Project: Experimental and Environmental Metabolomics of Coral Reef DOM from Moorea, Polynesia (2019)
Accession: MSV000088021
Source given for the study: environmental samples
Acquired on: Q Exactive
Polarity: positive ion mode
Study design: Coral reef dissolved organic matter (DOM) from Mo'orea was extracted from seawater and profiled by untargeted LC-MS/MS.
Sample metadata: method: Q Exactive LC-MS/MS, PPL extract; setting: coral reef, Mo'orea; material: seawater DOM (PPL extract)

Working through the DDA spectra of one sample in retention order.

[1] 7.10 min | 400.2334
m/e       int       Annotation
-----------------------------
93.0700   78        C7H9+
95.0857   66        C7H11+
99.0441   999       C5H7O2+
109.0649  87        C7H9O+
121.1013  101
123.0805  94
137.0962  67        C9H13O+
149.0962  111
163.1118  91        C11H15O+
165.0912  150       C10H13O2+
167.1069  80        C10H15O2+
183.1019  190       C10H15O3+
209.1173  76        C12H17O3+ loss of C8H17NO4
249.1487  95        C15H21O3+ loss of C5H13NO4
265.1436  73        C15H21O4+ loss of C5H13NO3
267.1595  115       C15H23O4+ loss of C5H11NO3
347.1859  175       C20H27O5+ loss of 2 H2O + NH3
365.1963  197       C20H29O6+ loss of H2O + NH3
ID: Ion C20H34NO7+, likely [M+NH4]+ of C20H30O7; structure open. Confidence 0.97.

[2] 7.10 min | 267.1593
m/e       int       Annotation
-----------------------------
85.0649   362       C5H9O+ loss of C10H14O3
93.0700   323       C7H9+ loss of C8H14O4
95.0492   446       C6H7O+ loss of C9H16O3
99.0441   999       C5H7O2+ loss of C10H16O2
107.0856  335       C8H11+ loss of C7H12O4
109.0649  497       C7H9O+ loss of C8H14O3
111.0805  421       C7H11O+ loss of C8H12O3
123.0805  320
139.0755  366       C8H11O2+ loss of C7H12O2
145.1013  379       C11H13+ loss of C4H10O4
173.0964  330       C12H13O+ loss of C3H10O3
189.1275  445       C13H17O+ loss of C2H6O3
191.1066  378       C12H15O2+ loss of C3H8O2
193.0685  387
205.1223  395       C13H17O2+ loss of C2H6O2
231.1385  748       C15H19O2+ loss of 2 H2O
249.1311  625
249.1503  606
ID: Composition C15H23O4+; not identified further. Confidence 1.00.
Chance of each structure: Dihydroartemisinin, CC1CCC2C(C)C(O)OC3OC4(C)CCC1C32OO4 as [M+H-H2O]+ (0.08); CC1=COC2OC3(C)CCC4C(C)CCC1C24OO3 as [M+H]+ (0.04); CC(O)CC12C=CC3(OO1)C(C)(C)CCC(O)C3(C)O2 as [M+H-H2O]+ (0.04); CC1CCC2C(C)(O)COC3OC4(C)CCC1C32OO4 as [M+H-H2O]+ (0.03); CC1CCC2C(C)C(O)OC3OC4(C)OC32C1CC4O as [M+H-H2O]+ (0.03); something else (0.78)

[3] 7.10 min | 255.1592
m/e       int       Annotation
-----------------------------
81.0701   68        C6H9+ loss of C8H14O4
83.0493   101       C5H7O+ loss of C9H16O3
107.0856  65        C8H11+ loss of C6H12O4
109.1013  54        C8H13+ loss of C6H10O4
111.0441  999       C6H7O2+ loss of C8H16O2
119.0856  119       C9H11+ loss of C5H12O4
121.1012  221
133.1012  62
135.1168  51        C10H15+ loss of C4H8O4
157.1013  69        C12H13+ loss of C2H10O4
159.1170  182       C12H15+ loss of C2H8O4
161.0962  54        C11H13O+ loss of C3H10O3
177.1274  49        C12H17O+ loss of C2H6O3
179.1067  68        C11H15O2+ loss of C3H8O2
183.1170  72        C14H15+ loss of H8O4
201.1274  74        C14H17O+ loss of 3 H2O
219.1382  184       C14H19O2+ loss of 2 H2O
237.1486  59        C14H21O3+ loss of H2O
ID: Ion C14H23O4+, likely [M+H]+ of C14H22O4; structure open. Confidence 0.98.
